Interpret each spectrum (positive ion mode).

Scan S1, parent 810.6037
strong (>30%): 184.0741 [C5H15NO4P+]
medium (5-30%): 810.6018 [precursor] 86.0973 [C5H12N+]
weak (<5%): 627.5277 146.9824 125.0006 751.5188
What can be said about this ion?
Ion C46H85NO8P+, likely [M+H]+ of C46H84NO8P; structure open. Likely class: Glycerophospholipids. tR 639 s. Collision energy 25.

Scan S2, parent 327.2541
strong (>30%): 327.2543 [precursor] 95.0864 [C7H11+]
medium (5-30%): 271.2282 [C16H31O3+] 109.1020 [C8H13+] 81.0710 [C6H9+] 235.2065 123.1175 [C9H15+] 83.0862 [C6H11+] 217.1958 98.9848 295.2273 225.2217 97.1017 [C7H13+] 129.0553 [C6H9O3+] 111.1174 [C8H15+] 121.1016 [C9H13+] 99.0815 [C6H11O+] 253.2162 113.0972 [C7H13O+] 89.0604 135.1175 [C10H15+] 207.2108 127.1124 [C8H15O+] 277.2170 151.1487 [C11H19+] 147.1173 [C11H15+] 151.1122 [C10H15O+] 137.1332 [C10H17+]
Identity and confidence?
Ion formula C19H35O4+; adduct and structure open. tR 640 s. Collision energy 25.

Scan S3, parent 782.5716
strong (>30%): 184.0741
medium (5-30%): 599.5037 [C37H68NaO4+] 782.5698 [precursor] 146.9824 [C2H5NaO4P+] 723.4965 [C39H73NaO8P+] 86.0974 [C5H12N+] 577.5208 [C35H70NaO4+]
weak (<5%): 125.0007
Best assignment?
Ion formula C42H82NNaO8P+; adduct and structure open. tR 638 s. Collision energy 25.

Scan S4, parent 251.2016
strong (>30%): 251.2016 [precursor]
medium (5-30%): 233.1910 [C16H25O+] 215.1808 [C16H23+] 121.1020 [C9H13+] 95.0864 [C7H11+] 81.0708 [C6H9+] 109.1022 [C8H13+] 93.0708 [C7H9+] 107.0864 [C8H11+] 133.1020 [C10H13+] 135.1176 [C10H15+] 135.0809 [C9H11O+] 119.0868 [C9H11+] 123.1175 [C9H15+] 123.0814 [C8H11O+] 131.0864 [C10H11+] 141.1282 [C9H17O+] 149.0971 [C10H13O+] 79.0552 [C6H7+] 147.1176 [C11H15+] 127.1127 [C8H15O+] 85.0657 [C5H9O+] 97.0659 [C6H9O+] 191.1800 [C14H23+] 241.9898 113.0969 [C7H13O+] 145.1019 98.9851
Annotation?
Ion formula C16H27O2+; adduct and structure open. tR 642 s. Collision energy 25.

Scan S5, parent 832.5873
strong (>30%): 649.5194 773.5125 [C43H75NaO8P+] 832.5861 [precursor] 146.9823 [C2H5NaO4P+]
medium (5-30%): 86.0974 [C5H12N+] 184.0741 627.5372 341.3065 [C21H41O3+] 506.3607 [C24H54NNaO6P+] 528.3466 [C26H52NNaO6P+]
weak (<5%): 489.2382 529.3476 507.3652
Annotation?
Ion C46H84NNaO8P+, likely [M+Na]+ of C46H84NO8P; structure open. Likely class: Glycerophospholipids. tR 642 s. Collision energy 25.

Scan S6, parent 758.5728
strong (>30%): 184.0742 [C5H15NO4P+]
medium (5-30%): 758.5740 [precursor]
weak (<5%): 86.0974 [C5H12N+] 299.0630
What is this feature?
Fragments are those of a phosphatidylcholine. Mass fits PC 34:2, C42H80NO8P, as [M+H]+. tR 640 s. Collision energy 25.

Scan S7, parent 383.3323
strong (>30%): 383.3319 [precursor]
weak (<5%): 81.0708 [C6H9+] 95.0863 [C7H11+] 247.2430 [C18H31+] 365.3242 [C27H41+] 157.1019 [C12H13+] 163.1492 [C12H19+] 107.0497 [C7H7O+]
Annotation?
Ion formula C27H43O+; adduct and structure open. Likely class: Steroids and steroid derivatives. tR 638 s. Collision energy 25.

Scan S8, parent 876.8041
strong (>30%): 577.5213 603.5372 [C39H71O4+] 808.5859 625.5186
medium (5-30%): 749.5129 146.9823 265.2534 817.5040 86.0973 81.0708 [C6H9+] 95.0861 [C7H11+] 121.1019 [C9H13+] 109.1019 [C8H13+] 83.0864 [C6H11+] 97.1019 [C7H13+]
weak (<5%): 367.1609 162.9564 123.1174 [C9H15+] 576.5037 [C36H66NO4+] 787.4380 135.1180 149.1330 184.0742 111.1175 830.4877 489.1945 137.1331 247.2429
What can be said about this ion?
triacylglycerol; TG 52:2; C55H102O6; [M+NH4]+. tR 638 s. Collision energy 25.

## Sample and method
Species: Mus musculus
Mass spectrometer: Thermo Q Exactive Plus Orbitrap
Method: positive mode, reversed phase C18
Treatment: high-fat diet
Material: liver
Time: 16 weeks
Genotype: wild type
Run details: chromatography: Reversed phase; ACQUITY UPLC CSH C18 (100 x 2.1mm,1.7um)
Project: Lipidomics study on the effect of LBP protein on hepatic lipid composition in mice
